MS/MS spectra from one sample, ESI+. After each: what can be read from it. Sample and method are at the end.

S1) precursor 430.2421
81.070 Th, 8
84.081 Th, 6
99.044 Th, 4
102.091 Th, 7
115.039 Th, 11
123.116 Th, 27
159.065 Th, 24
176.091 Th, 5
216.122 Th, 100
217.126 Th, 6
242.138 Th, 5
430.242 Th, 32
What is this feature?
The ion is C21H36NO8+. Class: Carboxylic acids and derivatives. (p = 0.99). It comes off at 3.4 min.
Annotated peaks: 81.070 C6H9+; 84.081 C5H10N+; 102.091 C5H12NO+; 115.039 C5H7O3+; 123.116 C9H15+; 159.065 C7H11O4+; 176.091 C7H14NO4+; 216.122 C10H18NO4+; 242.138 C12H20NO4+; 430.242 C21H36NO8+ precursor

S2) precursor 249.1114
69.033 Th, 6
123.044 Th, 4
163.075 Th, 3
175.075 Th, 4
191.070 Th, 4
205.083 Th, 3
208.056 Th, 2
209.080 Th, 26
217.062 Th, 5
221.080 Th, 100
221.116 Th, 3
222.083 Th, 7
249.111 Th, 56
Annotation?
The ion is C14H17O4+. (p = 0.98). It comes off at 3.4 min.
Annotated peaks: 69.033 C4H5O+; 175.075 C11H11O2+ loss of C3H6O2; 209.080 C11H13O4+ loss of C3H4; 221.080 C12H13O4+ loss of C2H4; 249.111 C14H17O4+ precursor

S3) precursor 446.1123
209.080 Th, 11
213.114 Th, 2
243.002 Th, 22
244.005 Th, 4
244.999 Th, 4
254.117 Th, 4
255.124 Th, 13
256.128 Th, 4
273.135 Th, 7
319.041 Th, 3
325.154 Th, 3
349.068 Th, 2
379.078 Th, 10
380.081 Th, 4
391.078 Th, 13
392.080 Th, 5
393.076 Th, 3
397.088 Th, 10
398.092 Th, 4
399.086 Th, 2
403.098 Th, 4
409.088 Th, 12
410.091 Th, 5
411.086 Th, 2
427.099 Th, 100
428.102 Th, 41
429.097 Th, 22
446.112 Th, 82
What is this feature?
Not annotated. It comes off at 3.4 min.

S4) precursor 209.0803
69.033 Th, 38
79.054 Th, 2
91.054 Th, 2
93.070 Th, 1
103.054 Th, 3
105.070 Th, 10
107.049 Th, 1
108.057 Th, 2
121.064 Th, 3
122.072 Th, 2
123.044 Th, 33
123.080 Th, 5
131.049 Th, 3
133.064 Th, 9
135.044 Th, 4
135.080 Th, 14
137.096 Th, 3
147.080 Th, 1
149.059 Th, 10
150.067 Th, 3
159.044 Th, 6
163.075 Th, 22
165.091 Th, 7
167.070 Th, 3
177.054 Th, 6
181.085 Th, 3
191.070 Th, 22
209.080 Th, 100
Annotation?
The ion is C11H13O4+. (p = 1.00) May be an in-source fragment of S2. It comes off at 3.4 min.
Annotated peaks: 69.033 C4H5O+; 79.054 C6H7+; 91.054 C7H7+; 103.054 C8H7+; 105.070 C8H9+; 121.064 C8H9O+ loss of C3H4O3; 123.044 C7H7O2+ loss of C4H6O2; 123.080 C8H11O+ loss of C3H2O3; 131.049 C9H7O+ loss of C2H6O3; 133.064 C9H9O+ loss of C2H4O3; 135.044 C8H7O2+ loss of C3H6O2; 135.080 C9H11O+ loss of C2H2O3; 137.096 C9H13O+ loss of C2O3; 149.059 C9H9O2+ loss of C2H4O2; 159.044 C10H7O2+ loss of CH6O2; 163.075 C10H11O2+ loss of CH2O2; 165.091 C10H13O2+ loss of CO2; 167.070 C9H11O3+ loss of C2H2O; 177.054 C10H9O3+ loss of CH4O; 181.085 C10H13O3+ loss of CO; 191.070 C11H11O3+ loss of H2O; 209.080 C11H13O4+ precursor

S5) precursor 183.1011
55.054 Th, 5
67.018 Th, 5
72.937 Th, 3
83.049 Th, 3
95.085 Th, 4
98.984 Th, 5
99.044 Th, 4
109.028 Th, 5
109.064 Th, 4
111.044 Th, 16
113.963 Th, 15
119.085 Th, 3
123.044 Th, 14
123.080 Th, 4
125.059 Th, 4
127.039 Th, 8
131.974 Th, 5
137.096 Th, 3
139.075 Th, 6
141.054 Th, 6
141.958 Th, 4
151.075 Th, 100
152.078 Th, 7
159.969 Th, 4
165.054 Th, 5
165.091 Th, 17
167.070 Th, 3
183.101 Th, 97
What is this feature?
The ion is C10H15O3+. Possibly formed in the source. (p = 1.00). It comes off at 3.5 min.
Annotated peaks: 55.054 C4H7+; 67.018 C4H3O+; 109.028 C6H5O2+ loss of C4H10O; 111.044 C6H7O2+ loss of C4H8O; 123.044 C7H7O2+ loss of C3H8O; 125.059 C7H9O2+ loss of C3H6O; 127.039 C6H7O3+ loss of C4H8; 139.075 C8H11O2+ loss of C2H4O; 141.054 C7H9O3+ loss of C3H6; 151.075 C9H11O2+ loss of CH4O; 165.091 C10H13O2+ loss of H2O; 183.101 C10H15O3+ precursor

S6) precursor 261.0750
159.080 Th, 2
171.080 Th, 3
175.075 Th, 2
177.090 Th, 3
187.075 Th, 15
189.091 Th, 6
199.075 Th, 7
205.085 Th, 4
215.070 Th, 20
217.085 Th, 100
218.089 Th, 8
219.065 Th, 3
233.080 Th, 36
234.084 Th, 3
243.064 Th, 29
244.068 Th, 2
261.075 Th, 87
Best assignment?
The ion is C14H13O5+. (p = 1.00). It comes off at 3.5 min.
Annotated peaks: 187.075 C12H11O2+ loss of C2H2O3; 189.091 C12H13O2+ loss of C2O3; 199.075 C13H11O2+ loss of CH2O3; 215.070 C13H11O3+ loss of CH2O2; 217.085 C13H13O3+ loss of CO2; 233.080 C13H13O4+ loss of CO; 243.064 C14H11O4+ loss of H2O; 261.075 C14H13O5+ precursor

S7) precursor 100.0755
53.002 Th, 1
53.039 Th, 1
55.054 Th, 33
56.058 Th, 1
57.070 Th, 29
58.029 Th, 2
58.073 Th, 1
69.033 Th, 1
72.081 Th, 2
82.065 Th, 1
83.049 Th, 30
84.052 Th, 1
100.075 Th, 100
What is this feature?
The ion is C5H10NO+. (p = 1.00). It comes off at 3.5 min.
Annotated peaks: 55.054 C4H7+ loss of CH3NO; 57.070 C4H9+ loss of HNCO; 58.029 C2H4NO+ loss of C3H6; 72.081 C4H10N+ loss of CO; 83.049 C5H7O+ loss of NH3; 100.075 C5H10NO+ precursor

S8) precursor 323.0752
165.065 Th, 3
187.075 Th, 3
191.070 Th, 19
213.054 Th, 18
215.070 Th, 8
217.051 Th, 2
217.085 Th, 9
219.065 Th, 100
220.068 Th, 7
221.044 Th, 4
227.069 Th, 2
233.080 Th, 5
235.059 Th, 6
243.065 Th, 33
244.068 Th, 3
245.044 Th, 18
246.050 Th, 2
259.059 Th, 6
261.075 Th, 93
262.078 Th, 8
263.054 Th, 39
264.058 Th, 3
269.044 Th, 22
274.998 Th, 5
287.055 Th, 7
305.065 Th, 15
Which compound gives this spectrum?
C15H15O8+; most likely C15H14O8 as [M+H]+. No structure assigned. (p = 0.99). It comes off at 3.6 min.
Annotated peaks: 191.070 C11H11O3+; 213.054 C13H9O3+; 215.070 C13H11O3+; 217.085 C13H13O3+; 219.065 C12H11O4+; 221.044 C11H9O5+; 233.080 C13H13O4+ loss of C2H2O4; 235.059 C12H11O5+ loss of C3H4O3; 243.065 C14H11O4+ loss of CH4O4; 245.044 C13H9O5+ loss of C2H6O3; 259.059 C14H11O5+ loss of CH2O2 + H2O; 261.075 C14H13O5+ loss of CH2O3; 263.054 C13H11O6+ loss of C2H4O2; 269.044 C15H9O5+ loss of 3 H2O; 287.055 C15H11O6+ loss of 2 H2O; 305.065 C15H13O7+ loss of H2O
Possible structures for C15H14O8 [M+H]+ (probability): COc1cc(O)c(C(=O)O)c(C2=CC(=O)OC2(C)CC(=O)O)c1, p=32%; COc1cc(O)c2c(c1)C1(CC(=O)O)OC(=O)CC1(C)OC2=O, p=8%; COc1cc(O)c2c(c1)C(=CC(=O)O)C(C)(CC(=O)O)OC2=O, p=6%; other, p=54%

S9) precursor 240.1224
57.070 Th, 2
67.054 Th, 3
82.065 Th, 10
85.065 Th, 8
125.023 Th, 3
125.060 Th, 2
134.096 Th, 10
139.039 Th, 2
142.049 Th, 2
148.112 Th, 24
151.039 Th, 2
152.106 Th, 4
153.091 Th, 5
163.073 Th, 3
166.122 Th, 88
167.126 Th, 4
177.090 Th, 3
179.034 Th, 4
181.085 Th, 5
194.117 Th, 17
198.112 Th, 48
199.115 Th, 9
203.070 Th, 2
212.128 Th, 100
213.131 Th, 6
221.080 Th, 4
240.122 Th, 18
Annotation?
The ion is C12H18NO4+. (p = 0.99). It comes off at 3.6 min.
Annotated peaks: 82.065 C5H8N+; 85.065 C5H9O+; 134.096 C9H12N+; 148.112 C10H14N+ loss of C2H4O4; 152.106 C9H14NO+ loss of C3H4O3; 153.091 C9H13O2+ loss of C3H5NO2; 166.122 C10H16NO+ loss of C2H2O3; 181.085 C10H13O3+ loss of C2H5NO; 194.117 C11H16NO2+ loss of CH2O2; 198.112 C10H16NO3+ loss of C2H2O; 212.128 C11H18NO3+ loss of CO; 240.122 C12H18NO4+ precursor

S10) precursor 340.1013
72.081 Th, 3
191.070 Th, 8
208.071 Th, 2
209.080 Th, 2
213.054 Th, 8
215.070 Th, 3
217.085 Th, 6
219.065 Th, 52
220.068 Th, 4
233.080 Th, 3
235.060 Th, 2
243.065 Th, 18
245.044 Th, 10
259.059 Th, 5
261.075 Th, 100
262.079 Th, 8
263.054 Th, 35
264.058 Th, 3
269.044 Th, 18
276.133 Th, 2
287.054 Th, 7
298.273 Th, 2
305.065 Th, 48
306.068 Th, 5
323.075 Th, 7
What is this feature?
The ion is C15H18NO8+. (p = 1.00). It comes off at 3.6 min.
Annotated peaks: 191.070 C11H11O3+; 213.054 C13H9O3+; 217.085 C13H13O3+; 219.065 C12H11O4+; 243.065 C14H11O4+ loss of CH7NO4; 245.044 C13H9O5+ loss of C2H9NO3; 259.059 C14H11O5+ loss of CH7NO3; 261.075 C14H13O5+ loss of CH5NO3; 263.054 C13H11O6+ loss of C2H7NO2; 269.044 C15H9O5+ loss of H9NO3; 287.054 C15H11O6+ loss of 2 H2O + NH3; 305.065 C15H13O7+ loss of H2O + NH3; 323.075 C15H15O8+ loss of NH3

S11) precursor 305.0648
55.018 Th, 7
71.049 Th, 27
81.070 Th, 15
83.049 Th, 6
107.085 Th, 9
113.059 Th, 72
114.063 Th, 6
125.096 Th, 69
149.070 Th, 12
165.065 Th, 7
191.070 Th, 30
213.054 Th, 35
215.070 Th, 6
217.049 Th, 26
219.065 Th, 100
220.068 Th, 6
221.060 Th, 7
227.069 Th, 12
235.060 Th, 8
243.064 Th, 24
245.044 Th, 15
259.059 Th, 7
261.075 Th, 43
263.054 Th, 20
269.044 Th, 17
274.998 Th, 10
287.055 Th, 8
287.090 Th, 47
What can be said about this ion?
The ion is C15H13O7+. (p = 1.00). It comes off at 3.6 min.
Annotated peaks: 55.018 C3H3O+; 71.049 C4H7O+; 83.049 C5H7O+; 191.070 C11H11O3+; 213.054 C13H9O3+ loss of C2H4O4; 215.070 C13H11O3+ loss of C2H2O4; 217.049 C12H9O4+ loss of C3H4O3; 219.065 C12H11O4+ loss of C3H2O3; 227.069 C14H11O3+ loss of CH2O4; 235.060 C12H11O5+ loss of C3H2O2; 243.064 C14H11O4+ loss of CH2O3; 245.044 C13H9O5+ loss of C2H4O2; 259.059 C14H11O5+ loss of CH2O2; 261.075 C14H13O5+ loss of CO2; 263.054 C13H11O6+ loss of C2H2O; 269.044 C15H9O5+ loss of 2 H2O; 287.055 C15H11O6+ loss of H2O

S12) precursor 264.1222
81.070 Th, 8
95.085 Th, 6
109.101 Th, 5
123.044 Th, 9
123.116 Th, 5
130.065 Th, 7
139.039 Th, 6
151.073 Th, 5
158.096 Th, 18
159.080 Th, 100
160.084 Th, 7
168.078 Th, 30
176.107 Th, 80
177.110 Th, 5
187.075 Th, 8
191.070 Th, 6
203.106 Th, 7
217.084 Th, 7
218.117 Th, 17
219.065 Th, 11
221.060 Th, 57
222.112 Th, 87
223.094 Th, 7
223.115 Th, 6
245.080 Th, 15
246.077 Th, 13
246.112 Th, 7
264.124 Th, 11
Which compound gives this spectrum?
C14H18NO4+; most likely C14H17NO4 as [M+H]+. No structure assigned. Class: Carboxylic acids and derivatives. (p = 0.94). It comes off at 3.6 min.
Annotated peaks: 81.070 C6H9+; 95.085 C7H11+; 109.101 C8H13+; 123.044 C7H7O2+; 123.116 C9H15+; 130.065 C9H8N+; 139.039 C7H7O3+; 158.096 C11H12N+; 159.080 C11H11O+; 168.078 C9H12O3+•; 176.107 C11H14NO+ loss of C3H4O3; 187.075 C12H11O2+ loss of C2H7NO2; 191.070 C11H11O3+ loss of C3H7NO; 203.106 C13H15O2+ loss of CH3NO2; 218.117 C13H16NO2+ loss of CH2O2; 219.065 C12H11O4+ loss of C2H7N; 222.112 C12H16NO3+ loss of C2H2O; 246.112 C14H16NO3+ loss of H2O; 264.124 C14H18NO4+ precursor

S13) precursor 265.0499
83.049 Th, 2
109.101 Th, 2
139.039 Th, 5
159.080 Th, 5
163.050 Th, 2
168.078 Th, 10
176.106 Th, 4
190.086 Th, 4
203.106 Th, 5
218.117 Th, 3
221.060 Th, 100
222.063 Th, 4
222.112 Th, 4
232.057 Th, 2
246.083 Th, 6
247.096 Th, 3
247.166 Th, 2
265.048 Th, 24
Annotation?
No annotation. It comes off at 3.6 min.

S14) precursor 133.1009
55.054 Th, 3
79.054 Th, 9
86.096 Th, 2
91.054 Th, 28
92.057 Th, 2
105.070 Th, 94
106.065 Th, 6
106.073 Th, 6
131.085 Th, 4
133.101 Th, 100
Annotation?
The ion is C10H13+. (p = 1.00). It comes off at 3.6 min.
Annotated peaks: 79.054 C6H7+ loss of C4H6; 91.054 C7H7+ loss of C3H6; 105.070 C8H9+ loss of C2H4; 133.101 C10H13+ precursor

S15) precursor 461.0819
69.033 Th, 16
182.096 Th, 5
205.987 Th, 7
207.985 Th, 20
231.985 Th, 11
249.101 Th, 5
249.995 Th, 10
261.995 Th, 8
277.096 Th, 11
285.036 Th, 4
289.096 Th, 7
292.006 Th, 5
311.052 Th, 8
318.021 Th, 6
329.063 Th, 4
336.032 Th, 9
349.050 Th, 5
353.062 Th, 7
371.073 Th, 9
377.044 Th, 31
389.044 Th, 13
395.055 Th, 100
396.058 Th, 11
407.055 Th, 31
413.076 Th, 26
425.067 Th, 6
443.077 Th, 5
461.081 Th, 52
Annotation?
No confident match or formula. It comes off at 3.6 min.

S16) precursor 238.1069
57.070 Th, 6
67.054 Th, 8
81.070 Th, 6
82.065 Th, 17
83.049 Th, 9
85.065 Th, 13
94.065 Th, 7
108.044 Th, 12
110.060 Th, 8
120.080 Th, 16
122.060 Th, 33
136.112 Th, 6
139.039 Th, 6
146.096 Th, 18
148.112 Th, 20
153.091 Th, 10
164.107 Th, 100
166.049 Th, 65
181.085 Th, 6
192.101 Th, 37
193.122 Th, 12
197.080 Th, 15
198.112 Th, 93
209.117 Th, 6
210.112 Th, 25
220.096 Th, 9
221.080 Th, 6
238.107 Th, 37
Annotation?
The ion is C12H16NO4+. (p = 0.98). It comes off at 3.7 min.
Annotated peaks: 57.070 C4H9+; 67.054 C5H7+; 81.070 C6H9+; 82.065 C5H8N+; 83.049 C5H7O+; 85.065 C5H9O+; 94.065 C6H8N+; 108.044 C6H6NO+; 110.060 C6H8NO+; 120.080 C8H10N+; 122.060 C7H8NO+; 136.112 C9H14N+; 139.039 C7H7O3+ loss of C5H9NO; 146.096 C10H12N+ loss of C2H4O4; 148.112 C10H14N+ loss of C2H2O4; 153.091 C9H13O2+ loss of C3H3NO2; 164.107 C10H14NO+ loss of C2H2O3; 166.049 C8H8NO3+ loss of C4H8O; 181.085 C10H13O3+ loss of C2H3NO; 192.101 C11H14NO2+ loss of CH2O2; 197.080 C10H13O4+ loss of C2H3N; 210.112 C11H16NO3+ loss of CO; 220.096 C12H14NO3+ loss of H2O; 221.080 C12H13O4+ loss of NH3; 238.107 C12H16NO4+ precursor
Possible structures for C12H15NO4 [M+H]+ (probability): CC1OC(=O)C(n2c(C=O)ccc2CO)C1C, p=10%; other, p=90%

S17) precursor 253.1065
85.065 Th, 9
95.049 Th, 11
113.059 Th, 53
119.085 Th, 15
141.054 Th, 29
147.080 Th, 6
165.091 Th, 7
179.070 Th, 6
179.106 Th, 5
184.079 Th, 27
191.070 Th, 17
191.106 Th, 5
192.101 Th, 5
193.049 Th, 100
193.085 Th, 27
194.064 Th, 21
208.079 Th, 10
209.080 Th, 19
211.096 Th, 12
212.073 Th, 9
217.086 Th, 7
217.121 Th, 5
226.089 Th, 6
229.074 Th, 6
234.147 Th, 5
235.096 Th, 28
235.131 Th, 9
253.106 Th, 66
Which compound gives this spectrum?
The ion is C13H17O5+. (p = 1.00). It comes off at 3.7 min.
Annotated peaks: 85.065 C5H9O+; 95.049 C6H7O+; 113.059 C6H9O2+; 119.085 C9H11+; 141.054 C7H9O3+; 147.080 C10H11O+; 165.091 C10H13O2+ loss of C3H4O3; 179.070 C10H11O3+ loss of C3H6O2; 179.106 C11H15O2+ loss of C2H2O3; 191.070 C11H11O3+ loss of C2H6O2; 191.106 C12H15O2+ loss of CH2O3; 193.049 C10H9O4+ loss of C3H8O; 193.085 C11H13O3+ loss of C2H4O2; 209.080 C11H13O4+ loss of C2H4O; 211.096 C11H15O4+ loss of C2H2O; 217.086 C13H13O3+ loss of 2 H2O; 235.096 C13H15O4+ loss of H2O; 253.106 C13H17O5+ precursor

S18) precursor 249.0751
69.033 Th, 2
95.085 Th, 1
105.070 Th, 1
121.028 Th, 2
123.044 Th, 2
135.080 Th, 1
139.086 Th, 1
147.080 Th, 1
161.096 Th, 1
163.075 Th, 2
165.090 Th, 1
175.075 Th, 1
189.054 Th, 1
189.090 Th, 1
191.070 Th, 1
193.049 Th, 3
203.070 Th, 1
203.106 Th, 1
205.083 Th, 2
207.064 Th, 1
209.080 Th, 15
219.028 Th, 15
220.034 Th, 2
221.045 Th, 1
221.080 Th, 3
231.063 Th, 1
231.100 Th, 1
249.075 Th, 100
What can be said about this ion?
The ion is C13H13O5+. (p = 0.94). It comes off at 3.7 min.
Annotated peaks: 69.033 C4H5O+; 105.070 C8H9+; 121.028 C7H5O2+; 123.044 C7H7O2+; 135.080 C9H11O+; 147.080 C10H11O+; 161.096 C11H13O+ loss of C2O4; 163.075 C10H11O2+ loss of C3H2O3; 165.090 C10H13O2+ loss of C3O3; 175.075 C11H11O2+ loss of C2H2O3; 189.054 C11H9O3+ loss of C2H4O2; 191.070 C11H11O3+ loss of C2H2O2; 193.049 C10H9O4+ loss of C3H4O; 203.070 C12H11O3+ loss of CH2O2; 207.064 C11H11O4+ loss of C2H2O; 219.028 C11H7O5+ loss of C2H6; 221.080 C12H13O4+ loss of CO; 249.075 C13H13O5+ precursor

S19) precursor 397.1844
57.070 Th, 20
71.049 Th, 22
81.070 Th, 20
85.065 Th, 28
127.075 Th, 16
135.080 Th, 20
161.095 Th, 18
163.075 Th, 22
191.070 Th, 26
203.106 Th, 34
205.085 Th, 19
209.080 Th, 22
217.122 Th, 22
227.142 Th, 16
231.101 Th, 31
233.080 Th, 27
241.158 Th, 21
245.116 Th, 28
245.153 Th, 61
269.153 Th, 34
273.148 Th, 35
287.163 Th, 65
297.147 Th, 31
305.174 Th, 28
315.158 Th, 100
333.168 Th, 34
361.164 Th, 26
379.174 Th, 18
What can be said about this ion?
Formula only (level 4): C20H28O8, [M+H]+. It comes off at 3.7 min.
Annotated peaks: 57.070 C4H9+; 71.049 C4H7O+; 81.070 C6H9+; 85.065 C5H9O+; 127.075 C7H11O2+; 135.080 C9H11O+; 161.095 C11H13O+; 163.075 C10H11O2+; 191.070 C11H11O3+; 203.106 C13H15O2+; 205.085 C12H13O3+; 209.080 C11H13O4+; 217.122 C14H17O2+; 227.142 C16H19O+; 231.101 C14H15O3+; 233.080 C13H13O4+; 241.158 C17H21O+; 245.116 C15H17O3+; 245.153 C16H21O2+; 269.153 C18H21O2+; 273.148 C17H21O3+; 287.163 C18H23O3+; 297.147 C19H21O3+; 305.174 C18H25O4+ loss of C2H4O4; 315.158 C19H23O4+ loss of CH6O4; 333.168 C19H25O5+ loss of CH2O2 + H2O; 361.164 C20H25O6+ loss of 2 H2O; 379.174 C20H27O7+ loss of H2O

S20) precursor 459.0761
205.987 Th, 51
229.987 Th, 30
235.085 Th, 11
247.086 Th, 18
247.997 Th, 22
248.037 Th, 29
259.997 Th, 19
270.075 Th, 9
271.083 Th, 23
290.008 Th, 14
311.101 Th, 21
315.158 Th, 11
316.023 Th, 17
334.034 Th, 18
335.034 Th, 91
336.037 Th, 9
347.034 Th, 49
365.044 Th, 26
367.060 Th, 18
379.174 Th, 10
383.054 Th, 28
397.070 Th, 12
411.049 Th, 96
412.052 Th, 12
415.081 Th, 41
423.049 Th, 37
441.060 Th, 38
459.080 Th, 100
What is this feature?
No annotation. It comes off at 3.7 min.

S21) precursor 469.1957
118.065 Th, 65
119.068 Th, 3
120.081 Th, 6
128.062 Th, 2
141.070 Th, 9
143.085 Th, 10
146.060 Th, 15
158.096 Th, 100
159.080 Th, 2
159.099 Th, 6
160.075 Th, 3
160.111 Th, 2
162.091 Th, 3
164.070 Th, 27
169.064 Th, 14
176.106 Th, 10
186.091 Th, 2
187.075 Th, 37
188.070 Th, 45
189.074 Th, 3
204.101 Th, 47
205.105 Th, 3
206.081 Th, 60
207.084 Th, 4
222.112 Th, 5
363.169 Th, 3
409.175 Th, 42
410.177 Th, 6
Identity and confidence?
The ion is C25H29N2O7+. Class: Carboxylic acids and derivatives. (p = 0.95). It comes off at 3.8 min.
Annotated peaks: 118.065 C8H8N+; 120.081 C8H10N+; 141.070 C11H9+; 143.085 C11H11+; 146.060 C9H8NO+; 158.096 C11H12N+; 164.070 C9H10NO2+; 169.064 C12H9O+; 176.106 C11H14NO+; 187.075 C12H11O2+; 188.070 C11H10NO2+; 204.101 C12H14NO2+; 206.081 C11H12NO3+; 222.112 C12H16NO3+; 409.175 C23H25N2O5+ loss of C2H4O2

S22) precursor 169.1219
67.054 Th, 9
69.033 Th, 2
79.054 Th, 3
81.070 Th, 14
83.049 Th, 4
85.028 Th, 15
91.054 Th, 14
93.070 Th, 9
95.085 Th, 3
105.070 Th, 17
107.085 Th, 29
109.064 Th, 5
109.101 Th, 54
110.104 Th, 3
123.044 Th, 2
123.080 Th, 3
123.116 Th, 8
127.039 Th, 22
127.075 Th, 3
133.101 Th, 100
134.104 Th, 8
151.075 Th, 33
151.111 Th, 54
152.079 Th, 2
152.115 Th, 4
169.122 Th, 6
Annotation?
The ion is C10H17O2+. (p = 1.00). It comes off at 3.8 min.
Annotated peaks: 67.054 C5H7+; 81.070 C6H9+ loss of C4H8O2; 85.028 C4H5O2+ loss of C6H12; 91.054 C7H7+ loss of C3H10O2; 93.070 C7H9+ loss of C3H8O2; 105.070 C8H9+ loss of C2H8O2; 107.085 C8H11+ loss of C2H6O2; 109.064 C7H9O+ loss of C3H8O; 109.101 C8H13+ loss of C2H4O2; 123.116 C9H15+ loss of CH2O2; 133.101 C10H13+ loss of 2 H2O; 151.111 C10H15O+ loss of H2O; 169.122 C10H17O2+ precursor

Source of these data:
Source: Alternaria
Instrument: Q Exactive
Study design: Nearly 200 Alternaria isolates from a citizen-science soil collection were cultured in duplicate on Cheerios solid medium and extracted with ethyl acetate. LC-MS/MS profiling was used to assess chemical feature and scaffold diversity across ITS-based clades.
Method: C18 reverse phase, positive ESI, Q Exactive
Extract: ethyl acetate
Material: fungal culture extract
Time: 3 weeks
Study: Chemical and Genetic Fungal Diversity
Repository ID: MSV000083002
